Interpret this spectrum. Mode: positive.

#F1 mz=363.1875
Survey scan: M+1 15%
60.0446 (I=4) = C2H6NO+; 70.0651 (I=6) = C4H8N+; 74.0599 (I=2) = C3H8NO+; 84.0813 (I=25) = C5H10N+
101.1071 (I=2) = C5H13N2+; 102.0548 (I=2) = C4H8NO2+; 110.0709 (I=2) = C5H8N3+; 126.0551 (I=6) = C6H8NO2+
129.1023 (I=20) = C6H13N2O+; 130.0864 (I=17) = C6H12NO2+; 144.0652 (I=2) = C6H10NO3+; 147.1129 (I=27) = C6H15N2O2+
154.0502 (I=5) = C7H8NO3+; 158.0924 (I=2) = C6H12N3O2+; 171.0765 (I=6) = C7H11N2O3+ loss of C7H16N2O4; 175.1196 (I=3) = C6H15N4O2+ loss of C8H12O5
189.0872 (I=13) = C7H13N2O4+ loss of C7H14N2O3; 217.0818 (I=5) = C8H13N2O5+ loss of C6H14N2O2; 240.1342 (I=2) = C11H18N3O3+ loss of C3H9NO4; 258.1449 (I=4) = C11H20N3O4+ loss of C3H7NO3
276.1541 (I=2); 363.1885 (I=100) = precursor
-> C14H27N4O7+; most likely C14H26N4O7 as [M+H]+. No structure assigned. (p = 0.96). Retention time: 614 s. Energy setting: 30.
Possible structures for C14H26N4O7 [M+H]+ (probability): Thr-Asp-Lys, CC(O)C(N)C(=O)NC(CC(=O)O)C(=O)NC(CCCCN)C(=O)O (29%) | not listed (71%)

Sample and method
MS platform: Thermo Q Exactive HF hybrid Orbitrap
Run type: pooled QC
Run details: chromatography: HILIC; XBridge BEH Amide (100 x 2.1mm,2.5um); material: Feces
Dataset: Short-term alterations in dietary amino acids override host genetic susceptibility and reveal mechanisms of Salmonella Typhimurium small intestine colonization
